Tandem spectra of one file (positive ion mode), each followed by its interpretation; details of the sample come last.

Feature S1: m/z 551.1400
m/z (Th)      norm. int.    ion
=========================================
141.0546      0.03
245.0444      0.03
287.0548      1.00          C15H11O6+
288.0582      0.26
365.0655      0.14
383.0759      0.23          C20H15O8+ (loss of C5H12O6)
393.0603      0.05
394.0679      0.05
395.0758      0.05
487.1024      0.03
489.1178      0.03
505.1129      0.03
515.0972      0.05
533.1078      0.05
-> Likely formula C25H26O14 ([M+H]+, ion C25H27O14+). Likely class: Flavonoids. (p = 0.96). tR 35.5 min.

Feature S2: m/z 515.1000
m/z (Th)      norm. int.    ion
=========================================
281.0808      0.05          C17H13O4+
313.0708      0.02          C17H13O6+
391.0447      0.09          C21H11O8+ (loss of C7H8O2)
391.1175      0.03
392.0524      0.21          C21H12O8+•
393.0595      0.02          C21H13O8+ (loss of C7H6O2)
419.1125      0.17
420.1158      0.07
437.1233      0.04
479.0973      0.05
480.1007      0.03
487.1023      0.05          C27H19O9+ (loss of CO)
497.1098      0.03
515.0974      1.00          C28H19O10+ precursor
-> Ion formula C28H19O10+; adduct and structure open. Possibly formed in the source. (p = 0.91). tR 35.5 min.

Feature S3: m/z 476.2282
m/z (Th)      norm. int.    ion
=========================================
195.0652      0.08          C10H11O4+
211.1117      0.10          C15H15O+
223.0601      0.35          C11H11O5+
227.1067      0.14          C15H15O2+
241.0706      0.09          C11H13O6+
305.1535      0.17
323.1642      0.24          C21H23O3+ (loss of C4H11NO5)
335.1485      0.15          C18H23O6+ (loss of C7H11NO2)
341.1746      0.14          C21H25O4+ (loss of C4H9NO4)
413.1956      0.17          C24H29O6+ (loss of CH5NO2)
423.1801      0.24          C25H27O6+ (loss of 2 H2O + NH3)
441.1908      0.51          C25H29O7+ (loss of H2O + NH3)
459.2013      1.00          C25H31O8+ (loss of NH3)
476.2334      0.09          C25H34NO8+ precursor
-> Likely formula C25H30O8 ([M+NH4]+, ion C25H34NO8+). (p = 0.99). tR 37.3 min.

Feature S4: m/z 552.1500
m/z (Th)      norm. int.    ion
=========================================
141.0546      0.27          C7H9O3+
245.0446      0.09          C13H9O5+
287.0550      0.13          C15H11O6+
288.0583      0.15
365.0656      0.42          C20H13O7+ (loss of C8H13NO4)
366.0696      0.19
367.0811      0.11          C20H15O7+ (loss of C8H11NO4)
383.0760      1.00          C20H15O8+ (loss of C8H11NO3)
384.0795      0.43
393.0603      0.21          C21H13O8+ (loss of C7H13NO3)
394.0668      0.23
395.0752      0.26          C21H15O8+ (loss of C7H11NO3)
489.1180      0.09          C27H21O9+ (loss of CH5NO2)
517.1130      0.13          C28H21O10+ (loss of H2O + NH3)
-> Ion formula C28H26NO11+; adduct and structure open. This ion alone may not settle the call. (p = 0.92). tR 36.3 min.

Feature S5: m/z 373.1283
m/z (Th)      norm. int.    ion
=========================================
74.0971       0.08
91.0579       0.04
139.0754      0.03
147.0651      0.03
167.0703      1.00          C9H11O3+
179.0703      0.23          C10H11O3+ (loss of C10H10O4)
195.0652      0.04
327.0865      0.06          C18H15O6+ (loss of C2H6O)
327.1226      0.05          C19H19O5+ (loss of CH2O2)
341.1017      0.03
355.1172      0.11          C20H19O6+ (loss of H2O)
-> Likely formula C20H20O7 ([M+H]+, ion C20H21O7+). (p = 0.95). tR 35.5 min.

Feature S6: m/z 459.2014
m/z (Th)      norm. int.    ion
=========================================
109.0288      0.65          C6H5O2+
167.0704      0.43          C9H11O3+
223.0602      0.56          C11H11O5+
227.1067      0.29          C15H15O2+
241.0860      0.38          C15H13O3+
285.0759      0.48          C16H13O5+ (loss of C9H18O3)
290.0785      1.00          C15H14O6+•
305.1538      0.29          C21H21O2+ (loss of C4H10O6)
323.1642      0.44          C21H23O3+ (loss of C4H8O5)
341.1749      0.25          C21H25O4+ (loss of C4H6O4)
399.1803      0.45          C23H27O6+ (loss of C2H4O2)
423.1077      0.27
441.1908      0.54          C25H29O7+ (loss of H2O)
459.2017      0.37          C25H31O8+ precursor
-> Ion formula C25H31O8+; adduct and structure open. (p = 1.00). tR 36.6 min.

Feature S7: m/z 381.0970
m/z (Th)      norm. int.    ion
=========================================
86.0970       0.05
179.0703      0.04          C10H11O3+
229.0495      0.07          C13H9O4+ (loss of C8H8O3)
243.0652      0.08          C14H11O4+ (loss of C7H6O3)
257.0444      1.00          C14H9O5+ (loss of C7H8O2)
257.1747      0.08
258.0523      0.33          C14H10O5+•
345.2271      0.04
381.0970      0.54          C21H17O7+ precursor
-> Likely formula C21H16O7 ([M+H]+, ion C21H17O7+). (p = 0.98). tR 36.7 min.

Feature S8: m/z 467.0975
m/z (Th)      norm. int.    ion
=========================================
151.0390      0.11          C8H7O3+
178.0625      0.51          C10H10O3+•
245.0808      0.20          C14H13O4+
269.0807      0.88          C16H13O4+ (loss of C8H6O6)
273.0757      0.28          C15H13O5+ (loss of C9H6O5)
286.0835      0.09
287.0912      0.29          C16H15O5+ (loss of C8H4O5)
289.0341      0.13          C14H9O7+ (loss of C10H10O3)
297.0757      0.22          C17H13O5+ (loss of C7H6O5)
315.0861      0.62          C17H15O6+ (loss of C7H4O4)
393.0968      0.10          C22H17O7+ (loss of C2H2O3)
421.0916      1.00          C23H17O8+ (loss of CH2O2)
449.0865      0.95          C24H17O9+ (loss of H2O)
450.0901      0.09
-> Ion formula C24H19O10+; adduct and structure open. (p = 0.97). tR 37.6 min.

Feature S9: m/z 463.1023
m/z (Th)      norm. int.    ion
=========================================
179.0703      1.00          C10H11O3+
285.0393      0.03
359.0282      0.04
413.0870      0.05          C21H17O9+ (loss of C4H2)
417.0963      0.12          C24H17O7+ (loss of CH2O2)
427.0809      0.05          C25H15O7+ (loss of 2 H2O)
445.0915      0.26          C25H17O8+ (loss of H2O)
463.0997      0.13          C25H19O9+ precursor
-> Tentative composition C25H19O9+. (p = 0.66). tR 35.3 min.

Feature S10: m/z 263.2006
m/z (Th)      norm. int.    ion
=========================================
93.0704       0.08          C7H9+ (loss of C10H18O2)
109.1015      0.10          C8H13+ (loss of C9H14O2)
121.1014      0.09          C9H13+ (loss of C8H14O2)
135.1169      0.09          C10H15+ (loss of C7H12O2)
139.0390      0.18
147.1169      0.08          C11H15+ (loss of C6H12O2)
149.1325      0.09          C11H17+ (loss of C6H10O2)
161.1325      0.09          C12H17+ (loss of C5H10O2)
203.1795      0.21          C15H23+ (loss of C2H4O2)
207.1380      0.11          C13H19O2+ (loss of C4H8)
227.1793      0.13          C17H23+ (loss of 2 H2O)
244.0685      0.14
245.1899      0.18          C17H25O+ (loss of H2O)
263.2005      1.00          C17H27O2+ precursor
-> Ion formula C17H27O2+; adduct and structure open. (p = 1.00). tR 37.4 min.

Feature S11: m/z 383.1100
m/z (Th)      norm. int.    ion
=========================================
151.0389      0.13          C8H7O3+
205.0494      0.20          C11H9O4+ (loss of C10H10O3)
217.0495      0.10          C12H9O4+ (loss of C9H10O3)
217.0858      0.09          C13H13O3+ (loss of C8H6O4)
227.0701      0.09          C14H11O3+ (loss of C7H8O4)
233.0807      0.06          C13H13O4+ (loss of C8H6O3)
244.0728      0.10          C14H12O4+•
245.0806      0.67          C14H13O4+ (loss of C7H6O3)
337.1066      0.24          C20H17O5+ (loss of CH2O2)
355.1172      0.06          C20H19O6+ (loss of CO)
365.0648      0.07
365.1016      1.00          C21H17O6+ (loss of H2O)
366.1052      0.06
383.1117      0.20          C21H19O7+ precursor
-> Likely formula C21H18O7 ([M+H]+, ion C21H19O7+). (p = 0.95). tR 35.4 min.

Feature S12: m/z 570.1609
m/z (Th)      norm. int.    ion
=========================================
141.0547      0.25          C7H9O3+
217.0496      0.10          C12H9O4+
227.1642      0.18
245.0446      0.15          C13H9O5+
273.0756      0.10          C15H13O5+
275.0552      0.10          C14H11O6+
369.0972      0.10          C20H17O7+
387.1074      0.12          C20H19O8+ (loss of C8H9NO4)
461.1232      0.11          C26H21O8+ (loss of C2H7NO4)
489.1178      0.15          C27H21O9+ (loss of CH7NO3)
507.1289      0.63          C27H23O10+ (loss of CH5NO2)
511.0663      0.28
535.1236      0.31          C28H23O11+ (loss of H2O + NH3)
553.1342      1.00          C28H25O12+ (loss of NH3)
-> Likely formula C28H24O12 ([M+NH4]+, ion C28H28NO12+). (p = 0.99). tR 35.7 min.

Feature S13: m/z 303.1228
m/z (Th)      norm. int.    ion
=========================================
165.0547      0.05          C9H9O3+ (loss of C8H10O2)
243.1016      0.34          C15H15O3+ (loss of C2H4O2)
269.0810      0.05          C16H13O4+ (loss of CH6O)
271.0964      1.00          C16H15O4+ (loss of CH4O)
272.0998      0.05
285.1121      0.11          C17H17O4+ (loss of H2O)
303.1226      0.18          C17H19O5+ precursor
-> Likely formula C17H18O5 ([M+H]+, ion C17H19O5+). (p = 0.75). tR 37.5 min.

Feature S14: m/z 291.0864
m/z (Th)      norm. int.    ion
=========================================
230.0894      0.06
231.0652      0.36          C13H11O4+ (loss of C2H4O2)
245.0810      0.03
258.0843      0.24
259.0602      0.08          C14H11O5+ (loss of CH4O)
259.0866      0.04
272.1001      0.03
273.0394      0.03
273.0757      1.00          C15H13O5+ (loss of H2O)
274.0791      0.05
275.0551      0.05          C14H11O6+ (loss of CH4)
291.0863      0.29          C15H15O6+ precursor
-> Likely formula C15H14O6 ([M+H]+, ion C15H15O6+). (p = 0.93). tR 36.1 min.

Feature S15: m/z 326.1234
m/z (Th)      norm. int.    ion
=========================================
109.0287      0.56          C6H5O2+
141.0546      0.32          C7H9O3+ (loss of C8H11NO4)
169.0495      1.00          C8H9O4+ (loss of C7H11NO3)
209.0444      0.23          C10H9O5+ (loss of C5H11NO2)
259.0601      0.03
-> Ion formula C15H20NO7+; adduct and structure open. (p = 1.00). tR 35.6 min.

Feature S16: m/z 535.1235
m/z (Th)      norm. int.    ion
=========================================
245.0444      0.38          C13H9O5+
259.0600      0.38          C14H11O5+
273.0392      0.37          C14H9O6+
287.0549      0.72          C15H11O6+
288.0583      0.83
367.0807      0.44          C20H15O7+ (loss of C8H8O4)
378.0731      0.30          C21H14O7+•
379.0808      0.38          C21H15O7+ (loss of C7H8O4)
395.0757      0.55          C21H15O8+ (loss of C7H8O3)
396.0835      0.79          C21H16O8+•
397.0917      1.00          C21H17O8+ (loss of C7H6O3)
499.1022      0.38          C28H19O9+ (loss of 2 H2O)
517.1120      0.65          C28H21O10+ (loss of H2O)
535.1219      0.51          C28H23O11+ precursor
-> Likely formula C28H22O11 ([M+H]+, ion C28H23O11+). (p = 0.97). tR 36.0 min.

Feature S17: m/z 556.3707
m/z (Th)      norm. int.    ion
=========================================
84.0450       0.10          C4H6NO+
87.0559       0.13          C3H7N2O+
101.0714      0.37          C4H9N2O+
115.0506      0.17          C4H7N2O2+
198.1853      0.17          C12H24NO+
209.1285      0.32          C11H17N2O2+
226.0823      0.21          C9H12N3O4+
226.1550      1.00          C11H20N3O2+
227.1390      0.59          C11H19N2O3+
244.1656      0.37          C11H22N3O3+
285.2173      0.10          C15H29N2O3+
295.2015      0.11          C16H27N2O3+
313.2122      0.28          C16H29N2O4+
324.1554      0.93          C15H22N3O5+
-> Likely formula C27H49N5O7 ([M+H]+, ion C27H50N5O7+). Likely class: Carboxylic acids and derivatives. (p = 0.93). tR 36.4 min.
Possible structures for C27H49N5O7 [M+H]+ (probability): 0.46 CCCCCCCCCC(O)CC(=O)NC(CC(N)=O)C(=O)NC(CCC(N)=O)C(=O)NC(C=O)CC(C)C | 0.07 CC(C)CC(C=O)NC(=O)C(CCC(N)=O)NC(=O)C(CC(N)=O)NC(=O)CCCCCCCCCCCO | 0.05 CCCCCCCCCCC(O)C(=O)NC(CC(N)=O)C(=O)NC(CCC(N)=O)C(=O)NC(C=O)CC(C)C | 0.42 not listed

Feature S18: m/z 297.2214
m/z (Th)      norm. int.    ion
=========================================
81.0705       0.05          C6H9+
83.0862       0.04          C6H11+
95.0861       0.05          C7H11+
145.1013      0.05          C11H13+ (loss of C10H16O)
173.1326      0.17          C13H17+ (loss of C8H12O)
187.1482      0.40          C14H19+ (loss of C7H10O)
203.1433      0.04          C14H19O+ (loss of C7H10)
223.1482      0.07          C17H19+ (loss of C4H10O)
227.1431      0.06          C16H19O+ (loss of C5H10)
239.1795      0.21          C18H23+ (loss of C3H6O)
241.1588      0.05          C17H21O+ (loss of C4H8)
278.2197      0.17
279.2104      0.11          C21H27+ (loss of H2O)
297.2213      1.00          C21H29O+ precursor
-> Ion formula C21H29O+; adduct and structure open. (p = 0.99). tR 37.7 min.

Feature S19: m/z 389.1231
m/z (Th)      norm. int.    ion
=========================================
123.0443      0.04
147.0651      0.03
167.0703      0.03
178.0625      0.44          C10H10O3+•
179.0703      1.00          C10H11O3+
195.0652      0.29          C10H11O4+ (loss of C10H10O4)
211.0600      0.21          C10H11O5+ (loss of C10H10O3)
287.0912      0.03
311.0912      0.08          C18H15O5+ (loss of C2H6O3)
325.1070      0.03
329.1018      0.11          C18H17O6+ (loss of C2H4O2)
371.1123      0.32          C20H19O7+ (loss of H2O)
-> Ion formula C20H21O8+; adduct and structure open. (p = 0.97). tR 36.5 min.
Possible structures for C20H20O8 [M+H]+ (probability): 0.32 Epoxyquinol B, CC1OC2C3=C(C(=O)C4OC4C3O)C1C1C(C)OC=C3C(O)C4OC4C(=O)C321 | 0.68 not listed

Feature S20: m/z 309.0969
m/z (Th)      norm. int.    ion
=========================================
109.0287      1.00          C6H5O2+
113.0600      0.04
123.0443      0.05          C7H7O2+ (loss of C8H10O5)
139.0391      0.03
141.0546      0.37          C7H9O3+ (loss of C8H8O4)
169.0496      0.62          C8H9O4+ (loss of C7H8O3)
209.0444      0.12          C10H9O5+ (loss of C5H8O2)
231.0652      0.10          C13H11O4+ (loss of C2H6O3)
249.0757      0.04
259.0601      0.31          C14H11O5+ (loss of CH6O2)
260.0634      0.05
262.1437      0.15
263.1472      0.04
-> Ion formula C15H17O7+; adduct and structure open. (p = 1.00). tR 35.6 min.

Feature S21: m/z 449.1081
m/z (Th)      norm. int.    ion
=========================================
125.0599      0.66          C7H9O2+
133.0649      0.26          C9H9O+
139.0390      0.65          C7H7O3+
175.0755      0.64          C11H11O2+
177.0546      0.72          C10H9O3+
295.0964      0.45          C18H15O4+ (loss of C3H6O7)
313.1069      0.64          C18H17O5+ (loss of C3H4O6)
357.0967      1.00          C19H17O7+ (loss of C2H4O4)
359.1124      0.72          C19H19O7+ (loss of C2H2O4)
385.0917      0.45          C20H17O8+ (loss of CH2O2 + H2O)
395.0760      0.29          C21H15O8+ (loss of 3 H2O)
403.1021      0.25          C20H19O9+ (loss of CH2O2)
413.0866      0.79          C21H17O9+ (loss of 2 H2O)
431.0971      0.41          C21H19O10+ (loss of H2O)
-> Ion formula C21H21O11+; adduct and structure open. (p = 1.00). tR 37.3 min.

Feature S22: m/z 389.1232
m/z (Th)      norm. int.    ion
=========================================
123.0442      0.03
125.0599      0.06          C7H9O2+
167.0704      0.04
178.0625      0.41          C10H10O3+•
179.0703      1.00          C10H11O3+
195.0652      0.25          C10H11O4+ (loss of C10H10O4)
211.0601      0.18          C10H11O5+ (loss of C10H10O3)
315.1226      0.03
343.1173      0.05          C19H19O6+ (loss of CH2O2)
389.1233      0.03          C20H21O8+ precursor
-> Ion formula C20H21O8+; adduct and structure open. (p = 0.97). tR 37.6 min.
Possible structures for C20H20O8 [M+H]+ (probability): 0.32 Epoxyquinol B, CC1OC2C3=C(C(=O)C4OC4C3O)C1C1C(C)OC=C3C(O)C4OC4C(=O)C321 | 0.68 not listed

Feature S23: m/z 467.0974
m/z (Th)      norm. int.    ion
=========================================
178.0625      0.48          C10H10O3+•
179.0707      0.09          C10H11O3+
245.0808      0.09          C14H13O4+
245.1384      0.08
269.0808      0.43          C16H13O4+ (loss of C8H6O6)
273.0758      0.12          C15H13O5+ (loss of C9H6O5)
287.0913      0.11          C16H15O5+ (loss of C8H4O5)
289.0342      0.18          C14H9O7+ (loss of C10H10O3)
297.0756      0.10          C17H13O5+ (loss of C7H6O5)
315.0861      0.27          C17H15O6+ (loss of C7H4O4)
393.0968      0.11          C22H17O7+ (loss of C2H2O3)
403.0813      0.08          C23H15O7+ (loss of CH2O2 + H2O)
421.0916      0.98          C23H17O8+ (loss of CH2O2)
449.0866      1.00          C24H17O9+ (loss of H2O)
-> Ion formula C24H19O10+; adduct and structure open. (p = 0.97). tR 35.7 min.

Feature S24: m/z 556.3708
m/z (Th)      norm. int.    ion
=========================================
87.0559       0.11          C3H7N2O+
101.0714      0.28          C4H9N2O+
115.0505      0.17          C4H7N2O2+
157.0608      0.09          C6H9N2O3+
198.1853      0.13          C12H24NO+
209.1284      0.41          C11H17N2O2+
213.1485      0.46          C12H21O3+
226.0822      0.16          C9H12N3O4+
226.1549      1.00          C11H20N3O2+
227.1389      0.52          C11H19N2O3+
244.1655      0.32          C11H22N3O3+
295.2014      0.08          C16H27N2O3+
313.2120      0.20
324.1552      0.67          C15H22N3O5+
-> Likely formula C27H49N5O7 ([M+H]+, ion C27H50N5O7+). Likely class: Carboxylic acids and derivatives. (p = 0.92). tR 35.8 min.
Possible structures for C27H49N5O7 [M+H]+ (probability): 0.46 CCCCCCCCCC(O)CC(=O)NC(CC(N)=O)C(=O)NC(CCC(N)=O)C(=O)NC(C=O)CC(C)C | 0.07 CC(C)CC(C=O)NC(=O)C(CCC(N)=O)NC(=O)C(CC(N)=O)NC(=O)CCCCCCCCCCCO | 0.05 CCCCCCCCCCC(O)C(=O)NC(CC(N)=O)C(=O)NC(CCC(N)=O)C(=O)NC(C=O)CC(C)C | 0.42 not listed

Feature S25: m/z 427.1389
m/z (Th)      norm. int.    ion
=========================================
111.0444      0.66          C6H7O2+
151.0390      0.75          C8H7O3+
151.0754      0.61          C9H11O2+
243.0651      0.66          C14H11O4+ (loss of C9H12O4)
271.0601      0.63          C15H11O5+ (loss of C8H12O3)
271.0963      0.98          C16H15O4+ (loss of C7H8O4)
285.0756      0.59          C16H13O5+ (loss of C7H10O3)
287.0913      0.83          C16H15O5+ (loss of C7H8O3)
289.1069      0.78          C16H17O5+ (loss of C7H6O3)
313.0705      0.62          C17H13O6+ (loss of C6H10O2)
317.1018      0.94          C17H17O6+ (loss of C6H6O2)
377.1018      0.60          C22H17O6+ (loss of CH6O2)
391.1174      0.54          C23H19O6+ (loss of 2 H2O)
409.1280      1.00          C23H21O7+ (loss of H2O)
-> Ion formula C23H23O8+; adduct and structure open. (p = 1.00). tR 35.4 min.

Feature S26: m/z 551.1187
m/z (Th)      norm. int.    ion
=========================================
141.0546      0.14          C7H9O3+
231.0287      0.12          C12H7O5+
245.0445      0.18          C13H9O5+
287.0548      0.13          C15H11O6+
365.0655      0.69          C20H13O7+ (loss of C8H10O5)
366.0724      0.12
383.0759      1.00          C20H15O8+ (loss of C8H8O4)
393.0603      0.28          C21H13O8+ (loss of C7H10O4)
394.0681      0.25          C21H14O8+•
395.0760      0.22          C21H15O8+ (loss of C7H8O4)
489.1177      0.16          C27H21O9+ (loss of CH2O3)
505.1124      0.12          C27H21O10+ (loss of CH2O2)
515.0971      0.20          C28H19O10+ (loss of 2 H2O)
533.1077      0.12          C28H21O11+ (loss of H2O)
-> Likely formula C28H22O12 ([M+H]+, ion C28H23O12+). (p = 0.97). tR 35.3 min.

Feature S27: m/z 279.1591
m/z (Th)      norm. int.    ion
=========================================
57.0707       0.11          C4H9+
149.0233      1.00          C8H5O3+ (loss of C8H18O)
157.0496      0.03
158.0529      0.04
243.0651      0.13
244.0685      0.04
261.0757      0.04
-> Likely formula C16H22O4 ([M+H]+, ion C16H23O4+). Likely class: Benzene and substituted derivatives. (p = 0.98). tR 36.8 min.
Possible structures for C16H22O4 [M+H]+ (probability): 0.30 Dibutyl phthalate, CCCCOC(=O)c1ccccc1C(=O)OCCCC | 0.11 Diisobutyl phthalate, CC(C)COC(=O)c1ccccc1C(=O)OCC(C)C | 0.59 not listed

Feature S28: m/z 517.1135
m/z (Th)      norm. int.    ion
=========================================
259.0601      0.04          C14H11O5+
271.0598      0.04          C15H11O5+
364.0575      0.04          C20H12O7+•
365.0656      0.03          C20H13O7+ (loss of C8H8O3)
378.0732      0.04          C21H14O7+•
379.0451      0.02          C20H11O8+ (loss of C8H10O2)
379.0805      0.03          C21H15O7+ (loss of C7H6O3)
380.0522      0.03          C20H12O8+•
393.0604      0.09          C21H13O8+ (loss of C7H8O2)
394.0681      0.10          C21H14O8+•
395.0748      0.02
471.1072      0.06          C27H19O8+ (loss of CH2O2)
499.1024      0.14          C28H19O9+ (loss of H2O)
517.1128      1.00          C28H21O10+ precursor
-> Precursor ion composition C28H21O10+; no structure assigned. tR 36.6 min.

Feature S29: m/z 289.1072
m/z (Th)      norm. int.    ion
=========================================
165.0547      0.04
229.0859      0.29          C14H13O3+ (loss of C2H4O2)
255.0651      0.05          C15H11O4+ (loss of CH6O)
257.0807      1.00          C15H13O4+ (loss of CH4O)
258.0841      0.03
271.0963      0.16          C16H15O4+ (loss of H2O)
289.1069      0.13          C16H17O5+ precursor
-> Likely formula C16H16O5 ([M+H]+, ion C16H17O5+). (p = 0.89). tR 36.4 min.

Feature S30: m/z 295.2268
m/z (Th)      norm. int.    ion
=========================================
67.0550       0.19          C5H7+
81.0705       0.27          C6H9+
83.0861       0.22          C6H11+
95.0860       0.15          C7H11+
111.0807      0.19          C7H11O+ (loss of C11H20O2)
121.1014      0.16          C9H13+ (loss of C9H18O3)
149.1325      0.15          C11H17+ (loss of C7H14O3)
157.0495      0.53
157.0859      0.11          C8H13O3+ (loss of C10H18)
161.1324      0.16          C12H17+ (loss of C6H14O3)
175.0965      0.30
203.0913      0.13
259.2056      0.26          C18H27O+ (loss of 2 H2O)
277.2161      1.00          C18H29O2+ (loss of H2O)
-> Ion formula C18H31O3+; adduct and structure open. (p = 1.00). tR 37.4 min.

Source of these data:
Source: Aspergillus nidulans
MS platform: Q Exactive
Preparation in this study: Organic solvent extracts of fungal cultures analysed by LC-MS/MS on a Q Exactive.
Run details: genotype: rpdA knockdown; extract: organic solvent extract; strain: FGSC A4
Study: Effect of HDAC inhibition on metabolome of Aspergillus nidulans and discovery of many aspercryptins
